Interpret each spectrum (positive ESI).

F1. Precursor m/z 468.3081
60.0816	1
86.0970	11	C5H12N+
104.1074	53	C5H14NO+
125.0001	2
184.0733	72
285.2440	2
450.2977	2
468.3085	100	C22H47NO7P+ precursor
What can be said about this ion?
Fragments are those of a lysophosphatidylcholine. Mass fits LPC 14:0, C22H46NO7P, as [M+H]+. Retention time: 9.3 min.

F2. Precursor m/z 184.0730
60.0817	6	C3H10N+
86.0970	32	C5H12N+ (loss of H3PO4)
125.0001	20
139.1229	1
184.0734	100
What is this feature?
Composition C5H15NO4P+; not identified further. May be an in-source fragment. Retention time: 9.4 min.

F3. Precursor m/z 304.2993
54.9254	4
58.0660	4	C3H8N+
91.0549	22	C7H7+
212.2378	9	C14H30N+ (loss of C7H8)
304.2998	100	C21H38N+ precursor
Identity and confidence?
[M]+ of C21H38N: Benzododecinium, CCCCCCCCCCCC[N+](C)(C)Cc1ccccc1, or an isomer much like it. Likely class: Benzene and substituted derivatives. Retention time: 8.2 min.
Chance of each structure for C21H38N [M]+: Benzododecinium, CCCCCCCCCCCC[N+](C)(C)Cc1ccccc1, p=0.96; something else, p=0.04

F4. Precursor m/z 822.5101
60.0814	2
86.0970	13	C5H12N+
104.1072	3
125.0002	5
184.0733	100
185.0771	3
822.5058	18	C48H73NO8P+ precursor
Annotation?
phosphatidylcholine; PC 40:12; C48H72NO8P; [M+H]+. Retention time: 8.4 min.

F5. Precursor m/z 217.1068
83.0499	7	C5H7O+
89.0605	11	C4H9O2+
101.0599	7	C5H9O2+
107.9865	4
111.0443	51	C6H7O2+
129.0552	23	C6H9O3+ (loss of C4H8O2)
155.0703	72	C8H11O3+ (loss of C2H6O2)
173.0811	100	C8H13O4+ (loss of C2H4O)
199.0974	7	C10H15O4+ (loss of H2O)
217.1077	89	C10H17O5+ precursor
What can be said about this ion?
Composition C10H17O5+; not identified further. Retention time: 8.2 min.

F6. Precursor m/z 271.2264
67.0551	14	C5H7+
69.0707	16	C5H9+
81.0705	12	C6H9+
83.0863	17	C6H11+
95.0863	13	C7H11+
97.1017	12	C7H13+
109.1016	15	C8H13+
123.1174	12	C9H15+
189.1638	12	C14H21+ (loss of C2H10O3)
271.2269	100	C16H31O3+ precursor
What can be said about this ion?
Composition C16H31O3+; not identified further. Retention time: 8.1 min.

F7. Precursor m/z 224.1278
93.0705	8	C7H9+
110.0285	4
121.0650	8	C8H9O+
136.8541	4
164.0209	4
165.0546	41	C9H9O3+ (loss of C3H9N)
224.1282	100	C12H18NO3+ precursor
Which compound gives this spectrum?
Composition C12H18NO3+; not identified further. Retention time: 8.8 min.

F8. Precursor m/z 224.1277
58.0660	8	C3H8N+
60.0816	5	C3H10N+
79.0548	4	C6H7+
93.0704	14	C7H9+
119.0496	1
121.0650	14	C8H9O+
165.0547	35	C9H9O3+ (loss of C3H9N)
177.9579	1
200.9722	1
224.1280	100	C12H18NO3+ precursor
What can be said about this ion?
Composition C12H18NO3+; not identified further. Retention time: 8.1 min.

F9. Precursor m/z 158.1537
57.0707	2	C4H9+
72.0335	11
72.0372	3
95.0855	2	C7H11+ (loss of C2H9NO)
102.0916	24	C5H12NO+ (loss of C4H8)
158.1539	100	C9H20NO+ precursor
What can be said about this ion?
Ion C9H20NO+, likely [M+H]+ of C9H19NO; structure open. Retention time: 8.1 min.
Chance of each structure for C9H19NO [M+H]+: N,N-dibutylformamide, CCCCN(C=O)CCCC, p=0.46; N-tert-butyl-2,2-dimethylpropanamide, CC(C)(C)NC(=O)C(C)(C)C, p=0.06; N-butyl-N-(2-methylpropyl)formamide, CCCCN(C=O)CC(C)C, p=0.05; something else, p=0.43

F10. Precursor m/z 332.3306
58.0660	7	C3H8N+
91.0548	25	C7H7+
240.2685	15
332.3311	100	C23H42N+ precursor
Annotation?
[M]+ of C23H42N: Benzyl-dimethyl-tetradecylammonium, CCCCCCCCCCCCCC[N+](C)(C)Cc1ccccc1, or an isomer much like it. Likely class: Benzene and substituted derivatives. Retention time: 10.4 min.
Chance of each structure for C23H42N [M]+: Benzyl-dimethyl-tetradecylammonium, CCCCCCCCCCCCCC[N+](C)(C)Cc1ccccc1, p=0.97; something else, p=0.03

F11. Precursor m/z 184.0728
60.0816	7	C3H10N+
86.0970	31	C5H12N+ (loss of H3PO4)
113.9641	1
125.0000	19
139.1229	3
184.0734	100
Which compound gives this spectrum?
Composition C5H15NO4P+; not identified further. Retention time: 8.3 min.

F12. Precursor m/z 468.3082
71.0925	45
86.0967	6	C5H12N+
104.1073	49	C5H14NO+
167.8565	4
184.0737	59
219.0194	4
258.0099	4
334.1795	4
468.3083	100	C22H47NO7P+ precursor
Which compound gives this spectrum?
lysophosphatidylcholine; LPC 14:0; C22H46NO7P; [M+H]+. Retention time: 9.5 min.

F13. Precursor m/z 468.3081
60.0816	3	C3H10N+
86.0971	13	C5H12N+
104.1074	59	C5H14NO+
125.0000	2
184.0734	73
285.2422	4
450.2979	5
468.3085	100	C22H47NO7P+ precursor
Identity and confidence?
Level 3: LPC 14:0 | C22H46NO7P | [M+H]+. Retention time: 8.9 min.

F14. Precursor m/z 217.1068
55.0552	4	C4H7+
83.0498	8	C5H7O+
89.0603	12	C4H9O2+
101.0601	12	C5H9O2+
111.0444	51	C6H7O2+
129.0547	19	C6H9O3+ (loss of C4H8O2)
155.0703	94	C8H11O3+ (loss of C2H6O2)
173.0809	98	C8H13O4+ (loss of C2H4O)
199.0961	10
217.1070	100	C10H17O5+ precursor
What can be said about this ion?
Composition C10H17O5+; not identified further. May be an in-source fragment. Retention time: 9.2 min.

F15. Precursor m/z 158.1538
57.0707	4	C4H9+
102.0919	21	C5H12NO+ (loss of C4H8)
125.0119	1
158.1540	100	C9H20NO+ precursor
Identity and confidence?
Ion C9H20NO+, likely [M+H]+ of C9H19NO; structure open. Retention time: 9.3 min.
Chance of each structure for C9H19NO [M+H]+: N-tert-butyl-2,2-dimethylpropanamide, CC(C)(C)NC(=O)C(C)(C)C, p=0.14; N,N-dibutylformamide, CCCCN(C=O)CCCC, p=0.06; 3-(tert-butylamino)pentan-2-one, CCC(NC(C)(C)C)C(C)=O, p=0.05; something else, p=0.75

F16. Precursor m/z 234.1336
53.0816	3
81.0258	3
108.1028	3
111.0444	16	C6H7O2+
139.9278	4
155.0707	17	C8H11O3+ (loss of C2H9NO2)
173.0811	45	C8H13O4+ (loss of C2H7NO)
199.0981	4
217.1073	100	C10H17O5+ (loss of NH3)
Annotation?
Composition C10H20NO5+; not identified further. Retention time: 8.2 min.

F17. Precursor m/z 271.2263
69.0707	13	C5H9+
81.0706	17	C6H9+
83.0861	18	C6H11+
95.0861	18	C7H11+
97.1017	15	C7H13+
109.1015	18	C8H13+
123.1170	10	C9H15+
189.1640	14	C14H21+ (loss of C2H10O3)
239.2007	11	C15H27O2+ (loss of CH4O)
271.2268	100	C16H31O3+ precursor
Annotation?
Best ion formula, uncertain: C16H31O3+. Retention time: 8.3 min.

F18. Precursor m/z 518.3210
86.0970	12	C5H12N+
104.1074	48	C5H14NO+
146.9817	17	C2H5NaO4P+
184.0734	4
313.2736	10
415.2224	1	C19H37NaO6P+
459.2481	21
518.3218	100	C24H50NNaO7P+ precursor
Which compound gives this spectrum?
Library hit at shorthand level: LPC 16:0 | C24H50NO7P | [M+Na]+. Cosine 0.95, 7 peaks. Retention time: 10.9 min.

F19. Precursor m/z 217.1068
83.0498	7	C5H7O+
89.0603	18	C4H9O2+
101.0602	16	C5H9O2+
111.0443	53	C6H7O2+
129.0549	21	C6H9O3+ (loss of C4H8O2)
155.0703	88	C8H11O3+ (loss of C2H6O2)
173.0809	100	C8H13O4+ (loss of C2H4O)
184.8092	4
199.0969	9	C10H15O4+ (loss of H2O)
217.1070	99	C10H17O5+ precursor
What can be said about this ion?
Composition C10H17O5+; not identified further. May be an in-source fragment. Retention time: 9.0 min.

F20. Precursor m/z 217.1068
55.0551	4	C4H7+
83.0498	9	C5H7O+
89.0603	14	C4H9O2+
101.0601	12	C5H9O2+
111.0444	51	C6H7O2+
129.0547	19	C6H9O3+ (loss of C4H8O2)
155.0703	87	C8H11O3+ (loss of C2H6O2)
173.0809	91	C8H13O4+ (loss of C2H4O)
199.0964	9	C10H15O4+ (loss of H2O)
217.1070	100	C10H17O5+ precursor
Best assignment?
Composition C10H17O5+; not identified further. May be an in-source fragment. Retention time: 8.8 min.

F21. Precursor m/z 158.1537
57.0707	4	C4H9+
60.9984	1
98.0597	2
102.0918	31	C5H12NO+ (loss of C4H8)
158.1539	100	C9H20NO+ precursor
Identity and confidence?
Ion C9H20NO+, likely [M+H]+ of C9H19NO; structure open. Retention time: 8.9 min.
Chance of each structure for C9H19NO [M+H]+: N,N-dibutylformamide, CCCCN(C=O)CCCC, p=0.30; N-tert-butyl-2,2-dimethylpropanamide, CC(C)(C)NC(=O)C(C)(C)C, p=0.05; something else, p=0.65

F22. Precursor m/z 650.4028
71.9666	2
71.9707	4
86.0970	12	C5H12N+
104.1074	4	C5H14NO+
125.0000	5
184.0733	100
650.4059	25	C32H61NO10P+ precursor
What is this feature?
Lipid PC 24:2;O2 (C32H61NO10P, [M]+); chains and positions are not fixed. Retention time: 8.1 min.

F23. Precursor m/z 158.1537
55.0534	1
57.0708	2	C4H9+
72.0320	11
91.0232	2
100.0761	2	C5H10NO+ (loss of C4H10)
102.0917	24	C5H12NO+ (loss of C4H8)
158.1539	100	C9H20NO+ precursor
Which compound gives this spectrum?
Ion C9H20NO+, likely [M+H]+ of C9H19NO; structure open. Retention time: 8.5 min.
Chance of each structure for C9H19NO [M+H]+: N,N-dibutylformamide, CCCCN(C=O)CCCC, p=0.20; something else, p=0.80

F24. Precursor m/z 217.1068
55.0551	5	C4H7+
83.0498	8	C5H7O+
89.0603	15	C4H9O2+
101.0602	12	C5H9O2+
111.0444	57	C6H7O2+
129.0548	17	C6H9O3+ (loss of C4H8O2)
155.0703	94	C8H11O3+ (loss of C2H6O2)
173.0809	97	C8H13O4+ (loss of C2H4O)
199.0965	11	C10H15O4+ (loss of H2O)
217.1071	100	C10H17O5+ precursor
Annotation?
Composition C10H17O5+; not identified further. May be an in-source fragment. Retention time: 10.2 min.

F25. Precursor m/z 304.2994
58.0657	4	C3H8N+
58.8972	3
91.0546	28	C7H7+
212.2381	16	C14H30N+ (loss of C7H8)
255.1978	4
304.2994	100	C21H38N+ precursor
What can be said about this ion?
Composition C21H38N+; not identified further. Retention time: 8.9 min.

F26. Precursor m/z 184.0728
60.0816	6	C3H10N+
86.0970	35	C5H12N+ (loss of H3PO4)
125.0000	19
139.1227	2
184.0733	100
What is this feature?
Composition C5H15NO4P+; not identified further. Retention time: 8.4 min.

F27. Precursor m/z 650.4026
60.0816	3
86.0970	12	C5H12N+
104.1074	3
125.0000	5
184.0733	100
616.3973	5
632.3928	8	C32H59NO9P+ (loss of H2O)
650.4058	13	C32H61NO10P+ precursor
Identity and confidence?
Lipid PC 24:2;O2 (C32H61NO10P, [M]+); chains and positions are not fixed. Retention time: 10.0 min.

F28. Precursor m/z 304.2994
58.0660	5	C3H8N+
91.0548	29	C7H7+
212.2373	18	C14H30N+ (loss of C7H8)
295.2809	3
304.2996	100	C21H38N+ precursor
Best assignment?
[M]+ of C21H38N: Benzododecinium, CCCCCCCCCCCC[N+](C)(C)Cc1ccccc1, or an isomer much like it. Retention time: 9.3 min.
Chance of each structure for C21H38N [M]+: Benzododecinium, CCCCCCCCCCCC[N+](C)(C)Cc1ccccc1, p=0.96; something else, p=0.04

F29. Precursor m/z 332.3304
58.0660	8	C3H8N+
91.0547	27	C7H7+
240.2684	18
332.3308	100	C23H42N+ precursor
Best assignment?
[M]+ of C23H42N: Benzyl-dimethyl-tetradecylammonium, CCCCCCCCCCCCCC[N+](C)(C)Cc1ccccc1, or an isomer much like it. Retention time: 10.0 min.
Chance of each structure for C23H42N [M]+: Benzyl-dimethyl-tetradecylammonium, CCCCCCCCCCCCCC[N+](C)(C)Cc1ccccc1, p=0.97; something else, p=0.03

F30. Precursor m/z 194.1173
58.0660	11	C3H8N+
65.0272	1
88.9214	1
123.0274	1
135.0441	27	C8H7O2+ (loss of C3H9N)
194.1176	100	C11H16NO2+ precursor
Which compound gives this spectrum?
Ion C11H16NO2+, likely [M+H]+ of C11H15NO2; structure open. Retention time: 8.6 min.
Chance of each structure for C11H15NO2 [M+H]+: 1,3-Benzodioxolylbutanamine, CCC(N)Cc1ccc2c(c1)OCO2, p=0.28; 3-[[ethyl(methyl)amino]methyl]benzoic acid, CCN(C)Cc1cccc(C(=O)O)c1, p=0.05; CNC(C)Cc1cccc(C(=O)O)c1 (in silico), p=0.03; something else, p=0.64

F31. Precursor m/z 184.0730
60.0817	7	C3H10N+
86.0970	31	C5H12N+ (loss of H3PO4)
125.0001	17
139.1228	2
184.0734	100
Identity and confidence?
Composition C5H15NO4P+; not identified further. May be an in-source fragment. Retention time: 9.1 min.

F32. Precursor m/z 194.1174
51.9176	3
58.0660	10	C3H8N+
126.8556	4
135.0439	27	C8H7O2+ (loss of C3H9N)
187.1592	4
194.1176	100	C11H16NO2+ precursor
What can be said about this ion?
Ion C11H16NO2+, likely [M+H]+ of C11H15NO2; structure open. Retention time: 8.2 min.
Chance of each structure for C11H15NO2 [M+H]+: 1,3-Benzodioxolylbutanamine, CCC(N)Cc1ccc2c(c1)OCO2, p=0.10; CNC(C)Cc1cccc(C(=O)O)c1 (in silico), p=0.07; 3-[[ethyl(methyl)amino]methyl]benzoic acid, CCN(C)Cc1cccc(C(=O)O)c1, p=0.03; something else, p=0.80

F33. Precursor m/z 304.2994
58.0660	5	C3H8N+
91.0549	25	C7H7+
174.0934	2
197.1347	3
212.2373	17	C14H30N+ (loss of C7H8)
304.2995	100	C21H38N+ precursor
Which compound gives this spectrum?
[M]+ of C21H38N: Benzododecinium, CCCCCCCCCCCC[N+](C)(C)Cc1ccccc1, or an isomer much like it. Likely class: Benzene and substituted derivatives. Retention time: 8.5 min.
Chance of each structure for C21H38N [M]+: Benzododecinium, CCCCCCCCCCCC[N+](C)(C)Cc1ccccc1, p=0.96; something else, p=0.04

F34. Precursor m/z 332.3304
58.0661	6	C3H8N+
91.0548	27	C7H7+
128.9972	1
192.8687	1
209.1008	1
240.2684	20
332.3309	100	C23H42N+ precursor
Annotation?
[M]+ of C23H42N: Benzyl-dimethyl-tetradecylammonium, CCCCCCCCCCCCCC[N+](C)(C)Cc1ccccc1, or an isomer much like it. Likely class: Benzene and substituted derivatives. Retention time: 10.5 min.
Chance of each structure for C23H42N [M]+: Benzyl-dimethyl-tetradecylammonium, CCCCCCCCCCCCCC[N+](C)(C)Cc1ccccc1, p=0.96; something else, p=0.04

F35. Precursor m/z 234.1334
89.0607	4
106.0942	3
111.0445	16	C6H7O2+
129.0540	3
155.0698	22
171.1477	3
173.0809	37	C8H13O4+ (loss of C2H7NO)
199.0974	4
215.0939	4
217.1071	100	C10H17O5+ (loss of NH3)
What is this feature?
Composition C10H20NO5+; not identified further. Retention time: 8.4 min.

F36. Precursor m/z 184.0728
60.0816	6	C3H10N+
71.1054	4
86.0970	31	C5H12N+ (loss of H3PO4)
98.9847	1
104.1074	1	C5H14NO+ (loss of HPO3)
125.0000	17
139.1230	1
184.0733	100
What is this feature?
Composition C5H15NO4P+; not identified further. May be an in-source fragment. Retention time: 8.9 min.

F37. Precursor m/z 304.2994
58.0660	6	C3H8N+
91.0548	26	C7H7+
212.2373	17	C14H30N+ (loss of C7H8)
304.2999	100	C21H38N+ precursor
What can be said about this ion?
[M]+ of C21H38N: Benzododecinium, CCCCCCCCCCCC[N+](C)(C)Cc1ccccc1, or an isomer much like it. Retention time: 8.7 min.
Chance of each structure for C21H38N [M]+: Benzododecinium, CCCCCCCCCCCC[N+](C)(C)Cc1ccccc1, p=0.97; something else, p=0.03

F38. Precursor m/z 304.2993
58.0660	3	C3H8N+
91.0549	23	C7H7+
180.9626	3
212.2383	14	C14H30N+ (loss of C7H8)
250.2503	3
304.2997	100	C21H38N+ precursor
Annotation?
Composition C21H38N+; not identified further. Likely class: Benzene and substituted derivatives. Retention time: 9.1 min.

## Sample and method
MS platform: Q Exactive
Run type: standard
Material: lipid standard mix
Method: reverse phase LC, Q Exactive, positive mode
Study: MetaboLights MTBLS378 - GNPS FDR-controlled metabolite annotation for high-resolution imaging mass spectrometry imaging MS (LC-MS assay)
